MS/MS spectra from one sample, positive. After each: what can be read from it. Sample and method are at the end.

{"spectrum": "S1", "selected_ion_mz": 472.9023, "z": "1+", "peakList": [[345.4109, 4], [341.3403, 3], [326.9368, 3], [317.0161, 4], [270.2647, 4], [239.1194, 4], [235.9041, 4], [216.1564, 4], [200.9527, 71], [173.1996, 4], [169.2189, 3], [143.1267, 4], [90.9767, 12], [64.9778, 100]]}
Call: Unknown. Eluted at 386 s.

{"spectrum": "S2", "selected_ion_mz": 277.1283, "z": "1+", "peakList": [[213.9229, 3], [204.0448, 3], [203.0924, 3], [158.0527, 7], [157.0496, 100, "C7H9O4+"], [156.0121, 2], [139.0032, 4], [133.0499, 15, "C5H9O4+"], [129.0185, 9, "C5H5O4+"], [115.0394, 5, "C5H7O3+"], [105.0184, 7, "C3H5O4+"], [90.9765, 6], [80.9480, 11], [64.9778, 6]]}
Call: [M+H]+ of C12H20O7: Triethyl citrate, CCOC(=O)CC(O)(CC(=O)OCC)C(=O)OCC. Likely class: Carboxylic acids and derivatives. Estimated probability 0.92. Eluted at 219 s.
Candidates for C12H20O7 [M+H]+, with the chance of each: 92% Triethyl citrate, CCOC(=O)CC(O)(CC(=O)OCC)C(=O)OCC | 8% not listed

{"spectrum": "S3", "selected_ion_mz": 520.3340, "z": "1+", "peakList": [[213.9560, 4], [177.1127, 14, "C8H17O4+ (piece *CCOCCOCCOCCO)"], [133.0862, 70, "C6H13O3+ (piece *CCOCCOCCO)"], [90.0633, 5], [89.0597, 100, "C4H9O2+ (piece *CCOCCO)"], [87.0443, 6, "C4H7O2+"], [63.0609, 3]]}
Call: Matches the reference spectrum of undecaethylene glycol. Formula C22H46O12, ion [M+NH4]+, structure OCCOCCOCCOCCOCCOCCOCCOCCOCCOCCOCCO. Eluted at 158 s.

{"spectrum": "S4", "selected_ion_mz": 195.1021, "z": "1+", "peakList": [[172.9778, 17], [167.0704, 100, "C9H11O3+ loss of C2H4"], [149.9616, 18], [149.0599, 26, "C9H9O2+ loss of C2H6O"], [135.0443, 13, "C8H7O2+ loss of C3H8O"], [131.9512, 19], [126.9721, 14], [125.9644, 11], [123.0808, 13, "C8H11O+ loss of C3H4O2"], [113.9640, 31], [109.9589, 14], [95.0491, 74, "C6H7O+"], [89.0597, 48], [73.0287, 11, "C3H5O2+"]]}
Call: C11H15O3+; most likely C11H14O3 as [M+H]+. No structure assigned. Estimated probability 0.97. Eluted at 294 s.
Candidates for C11H14O3 [M+H]+, with the chance of each: 46% Ethyl 4-ethoxybenzoate, CCOC(=O)c1ccc(OCC)cc1 | 54% not listed

{"spectrum": "S5", "selected_ion_mz": 191.1646, "z": "1+", "peakList": [[167.9772, 3], [151.0292, 3], [149.9527, 2], [139.9826, 3], [129.0203, 2], [128.0195, 29], [110.0089, 7], [107.9600, 4], [105.9631, 6], [100.0245, 2], [87.0441, 3], [60.0529, 4], [59.0496, 100, "C3H7O+"], [57.0704, 17, "C4H9+"]]}
Call: C10H23O3+; most likely C10H22O3 as [M+H]+. No structure assigned. Likely class: Organooxygen compounds. Estimated probability 0.91. Eluted at 219 s.
Candidates for C10H22O3 [M+H]+, with the chance of each: 27% 1-(1-butoxypropan-2-yloxy)propan-2-ol, CCCCOCC(C)OCC(C)O | 5% 2-(2-butoxypropoxy)propan-1-ol, CCCCOC(C)COC(C)CO | 3% 3-(3-butoxypropoxy)propan-1-ol, CCCCOCCCOCCCO (in silico) | 3% 1-(2-butoxypropoxy)propan-2-ol, CCCCOC(C)COCC(C)O | 62% not listed

{"spectrum": "S6", "selected_ion_mz": 153.1137, "z": "1+", "peakList": [[153.1136, 91, "precursor"], [136.0874, 28, "C7H10N3+ loss of NH3"], [114.1028, 22, "C5H12N3+ loss of C2HN"], [112.0870, 100, "C5H10N3+ loss of C2H3N"], [111.0919, 44, "C6H11N2+ loss of CH2N2"], [111.0791, 25], [110.0714, 29, "C5H8N3+ loss of C2H5N"], [109.0763, 14, "C6H9N2+ loss of CH4N2"], [95.0604, 29, "C5H7N2+ loss of C2H6N2"], [89.0020, 19], [85.0762, 11, "C4H9N2+ loss of C3H4N2"], [72.0810, 14, "C4H10N+ loss of C3H3N3"], [71.0607, 13, "C3H7N2+ loss of C4H6N2"], [70.0654, 25, "C4H8N+ loss of C3H5N3"]]}
Call: Composition C7H13N4+; not identified further. Estimated probability 1.00. Eluted at 411 s.

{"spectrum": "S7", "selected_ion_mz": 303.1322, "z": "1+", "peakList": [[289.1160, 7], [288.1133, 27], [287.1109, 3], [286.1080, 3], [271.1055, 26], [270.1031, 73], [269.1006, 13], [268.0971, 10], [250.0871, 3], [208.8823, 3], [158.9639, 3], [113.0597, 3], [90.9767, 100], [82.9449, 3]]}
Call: No confident match or formula. Eluted at 261 s.

{"spectrum": "S8", "selected_ion_mz": 526.4328, "z": "1+", "peakList": [[328.2049, 5], [327.2015, 26, "C14H31O8+"], [283.1758, 2], [239.1494, 3], [221.1382, 2], [178.1161, 1], [177.1125, 14], [134.0897, 5], [133.0863, 66], [90.0631, 4], [89.0598, 100], [87.0442, 2], [71.0859, 1], [57.0704, 1]]}
Call: C27H60NO8+; most likely C27H56O8 as [M+NH4]+. No structure assigned. Likely class: Organooxygen compounds. Estimated probability 0.99. Eluted at 375 s.
Candidates for C27H56O8 [M+NH4]+, with the chance of each: 19% CCCCCCCCCCCCCOCCOCCOCCOCCOCCOCCOCCO | 10% CCCCCCCCCCCC(C)OCCOCCOCCOCCOCCOCCOCCO (in silico) | 71% not listed

{"spectrum": "S9", "selected_ion_mz": 180.1022, "z": "1+", "peakList": [[180.1021, 100, "precursor"], [163.1328, 1], [163.0946, 2], [162.0913, 13, "C10H12NO+ loss of H2O"], [136.1125, 1, "C9H14N+ loss of CO2"], [134.0966, 1, "C9H12N+ loss of CH2O2"], [112.9669, 1], [111.9685, 1], [108.0809, 1, "C7H10N+ loss of C3H4O2"], [107.0703, 2], [101.0962, 1], [89.0597, 2], [57.0703, 1, "C4H9+"], [55.0547, 1, "C4H7+"]]}
Call: Composition C10H14NO2+; not identified further. Estimated probability 1.00. Eluted at 161 s.

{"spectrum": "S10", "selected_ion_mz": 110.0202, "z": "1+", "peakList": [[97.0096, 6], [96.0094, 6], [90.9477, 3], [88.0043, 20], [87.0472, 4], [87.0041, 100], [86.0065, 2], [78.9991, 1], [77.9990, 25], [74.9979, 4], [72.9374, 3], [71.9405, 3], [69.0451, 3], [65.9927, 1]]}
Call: Not annotated. Eluted at 350 s.

{"spectrum": "S11", "selected_ion_mz": 244.1908, "z": "1+", "peakList": [[227.1836, 15], [226.1802, 100, "C13H24NO2+ loss of H2O"], [208.1699, 15, "C13H22NO+ loss of 2 H2O"], [198.1857, 6, "C12H24NO+ loss of CH2O2"], [181.1783, 4], [181.1590, 6, "C12H21O+ loss of CH5NO2"], [180.1749, 29, "C12H22N+ loss of CH2O2 + H2O"], [163.1481, 16, "C12H19+ loss of CH7NO3"], [121.1014, 6, "C9H13+"], [107.0856, 6, "C8H11+"], [97.1013, 5, "C7H13+"], [95.0855, 8, "C7H11+"], [83.0856, 10, "C6H11+"], [81.0700, 9, "C6H9+"]]}
Call: C13H26NO3+; most likely C13H25NO3 as [M+H]+. No structure assigned. Likely class: Fatty Acyls. Estimated probability 0.98. Eluted at 229 s.
Candidates for C13H25NO3 [M+H]+, with the chance of each: 21% 13-amino-13-oxotridecanoic acid, NC(=O)CCCCCCCCCCCC(=O)O (in silico) | 79% not listed

{"spectrum": "S12", "selected_ion_mz": 311.0809, "z": "1+", "peakList": [[311.0807, 100, "precursor"], [246.1071, 2], [245.1033, 17, "C12H13N4O2+ loss of H2O2S"], [230.0798, 3], [218.0229, 12, "C6H8N3O4S+ loss of C6H7N"], [157.0799, 5], [157.0149, 4], [156.0767, 76, "C6H10N3O2+"], [156.0114, 62, "C6H6NO2S+"], [155.0690, 5], [154.0612, 3, "C6H8N3O2+"], [108.0444, 34, "C6H6NO+"], [92.0494, 17, "C6H6N+"], [68.0498, 2]]}
Call: Neutral formula C12H14N4O4S ([M+H]+); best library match Sulfadimethoxine, SMILES c1cc(S(=O)(=O)Nc2cc(OC)nc(OC)n2)ccc1N. Could also be Sulfadoxine (COc1ncnc(NS(=O)(=O)c2ccc(N)cc2)c1OC). Eluted at 204 s.

{"spectrum": "S13", "selected_ion_mz": 496.4213, "z": "1+", "peakList": [[284.1786, 9], [283.1751, 67, "C12H27O7+"], [239.1484, 4], [221.1389, 1], [195.1234, 3], [178.1157, 2], [177.1123, 17], [151.0967, 1], [134.0894, 4], [133.0862, 62], [90.0630, 5], [89.0597, 100], [87.0441, 2], [71.0858, 2]]}
Call: C26H58NO7+; most likely C26H54O7 as [M+NH4]+. No structure assigned. Estimated probability 0.92. Eluted at 396 s.
Candidates for C26H54O7 [M+NH4]+, with the chance of each: 30% 3,6,9,12,15,18-Hexaoxadotriacontan-1-ol, CCCCCCCCCCCCCCOCCOCCOCCOCCOCCOCCO | 7% CCCCCCCCCCCCC(C)OCCOCCOCCOCCOCCOCCO (in silico) | 63% not listed

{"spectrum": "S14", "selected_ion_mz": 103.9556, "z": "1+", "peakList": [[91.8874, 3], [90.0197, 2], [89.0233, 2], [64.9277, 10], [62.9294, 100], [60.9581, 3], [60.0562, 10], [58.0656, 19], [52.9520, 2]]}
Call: No confident match or formula. Eluted at 278 s.

{"spectrum": "S15", "selected_ion_mz": 256.1180, "z": "1+", "peakList": [[256.1187, 7, "precursor"], [239.1489, 21], [238.1065, 3], [225.0954, 13], [224.0917, 100, "C11H14NO4+ loss of CH4O"], [167.0859, 13], [146.9333, 3], [138.0553, 69, "C7H8NO2+"], [133.0863, 20, "C6H13O3+"], [126.1364, 3], [124.0385, 3], [114.9243, 3], [89.0597, 43, "C4H9O2+"], [87.0441, 24, "C4H7O2+"]]}
Call: C12H18NO5+; most likely C12H17NO5 as [M+H]+. No structure assigned. Estimated probability 0.93. Eluted at 153 s.

{"spectrum": "S16", "selected_ion_mz": 377.3261, "z": "1+", "peakList": [[196.1260, 5], [195.1233, 62, "C8H19O5+"], [184.8889, 3], [177.1123, 8], [158.9645, 3], [151.0966, 11, "C6H15O4+"], [134.0895, 3], [133.0863, 39], [107.0704, 5, "C4H11O3+"], [106.9507, 4], [90.9766, 17], [90.0630, 4], [89.0598, 100], [57.0340, 2]]}
Call: C21H45O5+; most likely C21H44O5 as [M+H]+. No structure assigned. Estimated probability 0.99. Eluted at 380 s.
Candidates for C21H44O5 [M+H]+, with the chance of each: 46% 2-[2-[2-(2-tridecoxyethoxy)ethoxy]ethoxy]ethanol, CCCCCCCCCCCCCOCCOCCOCCOCCO | 3% 2-[2-[2-[2-(11-methyldodecoxy)ethoxy]ethoxy]ethoxy]ethanol, CC(C)CCCCCCCCCCOCCOCCOCCOCCO | 51% not listed

{"spectrum": "S17", "selected_ion_mz": 512.4172, "z": "1+", "peakList": [[328.2047, 5], [327.2015, 29, "C14H31O8+"], [283.1750, 1], [239.1490, 2], [221.1385, 2], [195.1233, 1], [178.1159, 1], [177.1125, 13, "C8H17O4+"], [134.0897, 4], [133.0863, 66, "C6H13O3+"], [90.0631, 4], [89.0598, 100, "C4H9O2+"], [87.0442, 3], [73.0651, 1]]}
Call: C26H58NO8+; most likely C26H54O8 as [M+NH4]+. No structure assigned. Estimated probability 0.96. Eluted at 356 s.
Candidates for C26H54O8 [M+NH4]+, with the chance of each: 30% Dodecylheptaglycol, CCCCCCCCCCCCOCCOCCOCCOCCOCCOCCOCCO | 5% CCCCCCCCCCC(C)OCCOCCOCCOCCOCCOCCOCCO (in silico) | 65% not listed

{"spectrum": "S18", "selected_ion_mz": 158.1540, "z": "1+", "peakList": [[158.1540, 100, "precursor"], [135.9457, 2], [131.9746, 1], [128.9510, 4], [125.0028, 4], [116.1071, 2, "C6H14NO+ loss of C3H6"], [113.9638, 3], [106.9920, 5], [103.0947, 2], [102.0914, 39, "C5H12NO+ loss of C4H8"], [97.0076, 2], [90.9767, 3], [57.0704, 8, "C4H9+"], [55.9349, 3]]}
Call: Composition C9H20NO+; not identified further. Estimated probability 1.00. Eluted at 247 s.

{"spectrum": "S19", "selected_ion_mz": 399.2509, "z": "1+", "peakList": [[300.1653, 6], [299.1619, 36, "C12H28O6P+ (piece *OP(=O)(OCCOCCCC)OCCOCCCC)"], [200.0771, 7], [199.0736, 100, "C6H16O5P+"], [143.0108, 24, "C2H8O5P+"], [125.0001, 7, "C2H6O4P+"], [101.0962, 40, "C6H13O+ (piece *CCOCCCC)"], [98.9843, 20, "H4O4P+"], [83.0857, 37, "C6H11+"], [64.9778, 4], [59.0496, 9, "C3H7O+"], [58.0737, 4], [57.0704, 92, "C4H9+ (piece *CCCC)"], [55.0548, 45, "C4H7+"]]}
Call: [M+H]+ of C18H39O7P: Tri(butoxyethyl)phosphate, CCCCOCCOP(=O)(OCCOCCCC)OCCOCCCC. Estimated probability 0.97. Eluted at 336 s.
Candidates for C18H39O7P [M+H]+, with the chance of each: 97% Tri(butoxyethyl)phosphate, CCCCOCCOP(=O)(OCCOCCCC)OCCOCCCC | 3% not listed

{"spectrum": "S20", "selected_ion_mz": 438.3791, "z": "1+", "peakList": [[240.1523, 8], [239.1490, 69, "C10H23O6+"], [195.1233, 5, "C8H19O5+"], [177.1124, 8], [151.0967, 5, "C6H15O4+"], [134.0895, 5], [133.0862, 66], [107.0704, 1], [90.9767, 3], [90.0631, 4], [89.0598, 100], [87.0441, 1], [71.0858, 2], [57.0704, 2]]}
Call: C23H52NO6+; most likely C23H48O6 as [M+NH4]+. No structure assigned. Estimated probability 0.90. Eluted at 379 s.
Candidates for C23H48O6 [M+NH4]+, with the chance of each: 13% 2-[2-[2-[2-(2-tridecoxyethoxy)ethoxy]ethoxy]ethoxy]ethanol, CCCCCCCCCCCCCOCCOCCOCCOCCOCCO | 8% CCCCCCCCCCCC(C)OCCOCCOCCOCCOCCO (in silico) | 3% CCCCCCCC(CCCCC)OCCOCCOCCOCCOCCO | 76% not listed

{"spectrum": "S21", "selected_ion_mz": 230.1751, "z": "1+", "peakList": [[213.1487, 14, "C12H21O3+ loss of NH3"], [196.1418, 19], [195.1385, 100, "C12H19O2+ loss of H2O + NH3"], [190.9449, 6], [178.1310, 6], [177.1274, 40, "C12H17O+ loss of 2 H2O + NH3"], [149.1324, 25, "C11H17+ loss of CH7NO3"], [138.0998, 7], [137.0964, 31, "C9H13O+ loss of C3H11NO2"], [135.1169, 7, "C10H15+ loss of C2H9NO3"], [121.1014, 24, "C9H13+"], [111.0806, 8, "C7H11O+"], [109.1013, 10, "C8H13+"], [95.0855, 8, "C7H11+"]]}
Call: C12H24NO3+; most likely C12H20O3 as [M+NH4]+. No structure assigned. Estimated probability 0.93. Eluted at 217 s.

{"spectrum": "S22", "selected_ion_mz": 570.4579, "z": "1+", "peakList": [[372.2302, 4], [371.2278, 16, "C16H35O9+"], [327.2020, 2], [283.1755, 3], [221.1387, 2], [195.1238, 1], [178.1158, 1], [177.1125, 17, "C8H17O4+"], [134.0894, 4], [133.0863, 67, "C6H13O3+"], [90.0633, 5], [89.0598, 100, "C4H9O2+"], [87.0441, 4], [71.0859, 2]]}
Call: C29H64NO9+; most likely C29H60O9 as [M+NH4]+. No structure assigned. Estimated probability 0.96. Eluted at 374 s.
Candidates for C29H60O9 [M+NH4]+, with the chance of each: 26% CCCCCCCCCCCC(C)OCCOCCOCCOCCOCCOCCOCCOCCO | 14% CCCCCCCCCCCCCOCCOCCOCCOCCOCCOCCOCCOCCO | 4% CCCCCCCCCCC(CC)OCCOCCOCCOCCOCCOCCOCCOCCO (in silico) | 3% CCCCCCC(CCCCCC)OCCOCCOCCOCCOCCOCCOCCOCCO (in silico) | 53% not listed

{"spectrum": "S23", "selected_ion_mz": 252.1232, "z": "1+", "peakList": [[252.1229, 100, "precursor"], [234.1131, 6, "C13H16NO3+ loss of H2O"], [208.1336, 15, "C12H18NO2+ loss of CO2"], [207.1231, 6], [179.2059, 5], [178.0866, 35, "C10H12NO2+ loss of C3H6O2"], [177.1109, 8], [176.1071, 58, "C11H14NO+ loss of C2H4O3"], [174.0918, 14, "C11H12NO+ loss of C2H6O3"], [103.0390, 10, "C4H7O3+"], [101.0598, 11, "C5H9O2+"], [90.9767, 14], [87.0441, 17, "C4H7O2+"], [80.9481, 8]]}
Call: C13H18NO4+; most likely C13H17NO4 as [M+H]+. No structure assigned. Estimated probability 0.85. Eluted at 177 s.

{"spectrum": "S24", "selected_ion_mz": 192.1387, "z": "1+", "peakList": [[192.1387, 84, "precursor"], [169.0398, 3], [151.9500, 4], [151.0292, 5], [135.0444, 6], [130.0172, 3], [129.0204, 5], [128.0195, 36], [120.0528, 9], [119.0494, 100, "C8H7O+ loss of C4H11N"], [110.0089, 7], [107.9600, 8], [100.0758, 6, "C5H10NO+ loss of C7H8"], [87.0442, 4]]}
Call: Composition C12H18NO+; not identified further. Likely class: Benzene and substituted derivatives. Estimated probability 1.00. Eluted at 240 s.

{"spectrum": "S25", "selected_ion_mz": 308.2798, "z": "1+", "peakList": [[291.2528, 10, "C16H35O4+ loss of NH3"], [152.1000, 7], [151.0967, 100, "C6H15O4+"], [133.0863, 15], [107.0702, 4, "C4H11O3+"], [90.9767, 35], [90.0632, 5], [89.0598, 96], [85.1012, 24, "C6H13+"], [83.0857, 4, "C6H11+"], [80.9480, 5], [71.0858, 28, "C5H11+"], [69.0703, 7, "C5H9+"], [57.0704, 24, "C4H9+"]]}
Call: C16H38NO4+; most likely C16H34O4 as [M+NH4]+. No structure assigned. Estimated probability 0.98. Eluted at 324 s.
Candidates for C16H34O4 [M+NH4]+, with the chance of each: 49% 2-[2-(2-decoxyethoxy)ethoxy]ethanol, CCCCCCCCCCOCCOCCOCCO | 14% 2-[2-[2-(8-methylnonoxy)ethoxy]ethoxy]ethanol, CC(C)CCCCCCCOCCOCCOCCO | 6% 2-[2-[2-(3-methylnonoxy)ethoxy]ethoxy]ethanol, CCCCCCC(C)CCOCCOCCOCCO | 4% 2-[2-[2-(7-methylnonoxy)ethoxy]ethoxy]ethanol, CCC(C)CCCCCCOCCOCCOCCO | 27% not listed

{"spectrum": "S26", "selected_ion_mz": 394.3529, "z": "1+", "peakList": [[196.1266, 10], [195.1233, 100, "C8H19O5+"], [177.1124, 8], [151.0967, 9, "C6H15O4+"], [134.0895, 2], [133.0863, 51], [107.0704, 8, "C4H11O3+"], [90.0631, 4], [89.0598, 100], [87.0442, 1], [85.1013, 1], [71.0858, 2], [57.0704, 3]]}
Call: C21H48NO5+; most likely C21H44O5 as [M+NH4]+. No structure assigned. Likely class: Organooxygen compounds. Estimated probability 0.98. Eluted at 379 s.
Candidates for C21H44O5 [M+NH4]+, with the chance of each: 13% 2-[2-[2-(2-tridecoxyethoxy)ethoxy]ethoxy]ethanol, CCCCCCCCCCCCCOCCOCCOCCOCCO | 6% 2-[2-[2-(2-tridecan-7-yloxyethoxy)ethoxy]ethoxy]ethanol, CCCCCCC(CCCCCC)OCCOCCOCCOCCO | 4% CCCCCCCCCCCC(C)OCCOCCOCCOCCO (in silico) | 77% not listed

{"spectrum": "S27", "selected_ion_mz": 228.1959, "z": "1+", "peakList": [[228.1958, 13, "precursor"], [193.1592, 31, "C13H21O+ loss of H2O + NH3"], [175.1483, 67, "C13H19+ loss of 2 H2O + NH3"], [147.1170, 13, "C11H15+ loss of C2H11NO2"], [133.1015, 22, "C10H13+ loss of C3H13NO2"], [119.0857, 18, "C9H11+"], [109.1013, 63, "C8H13+"], [97.1012, 29, "C7H13+"], [95.0855, 100, "C7H11+"], [83.0856, 40, "C6H11+"], [81.0700, 44, "C6H9+"], [69.0702, 22, "C5H9+"], [67.0546, 32, "C5H7+"], [55.0547, 19, "C4H7+"]]}
Call: Composition C13H26NO2+; not identified further. Estimated probability 1.00. Eluted at 250 s.

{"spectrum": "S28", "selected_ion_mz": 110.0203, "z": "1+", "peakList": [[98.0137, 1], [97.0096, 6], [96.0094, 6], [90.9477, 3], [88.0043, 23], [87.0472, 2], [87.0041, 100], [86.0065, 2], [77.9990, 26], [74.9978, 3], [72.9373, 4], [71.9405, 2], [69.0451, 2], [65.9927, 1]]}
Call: No confident match or formula. Eluted at 339 s.

{"spectrum": "S29", "selected_ion_mz": 210.1128, "z": "1+", "peakList": [[210.1127, 100, "precursor"], [195.1233, 7], [193.1059, 9], [192.1022, 46, "C11H14NO2+ loss of H2O"], [178.0865, 45, "C10H12NO2+ loss of CH4O"], [175.0970, 14], [150.0914, 11, "C9H12NO+ loss of C2H4O2"], [149.0600, 27, "C9H9O2+ loss of C2H7NO"], [105.0336, 10, "C7H5O+"], [101.0598, 7, "C5H9O2+"], [89.0597, 11], [87.0441, 27, "C4H7O2+"], [80.9480, 15], [59.0496, 7, "C3H7O+"]]}
Call: Composition C11H16NO3+; not identified further. Estimated probability 0.98. Eluted at 147 s.

{"spectrum": "S30", "selected_ion_mz": 124.0872, "z": "1+", "peakList": [[124.0873, 100, "precursor"], [109.0762, 1], [107.0605, 3, "C6H7N2+ loss of NH3"], [97.0761, 1, "C5H9N2+ loss of HCN"], [84.9598, 1], [84.0445, 11], [83.0605, 12, "C4H7N2+ loss of C2H3N"], [82.0527, 3], [81.0449, 3, "C4H5N2+ loss of C2H5N"], [68.0498, 1, "C4H6N+ loss of C2H4N2"], [66.0342, 1, "C4H4N+ loss of C2H6N2"], [64.9276, 1], [59.0609, 1, "C2H7N2+ loss of C4H3N"], [56.0500, 1, "C3H6N+ loss of C3H4N2"]]}
Call: Composition C6H10N3+; not identified further. Estimated probability 0.96. Eluted at 406 s.

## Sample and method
Instrument: Q Exactive
Study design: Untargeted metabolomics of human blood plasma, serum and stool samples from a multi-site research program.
Run type: standard
Study: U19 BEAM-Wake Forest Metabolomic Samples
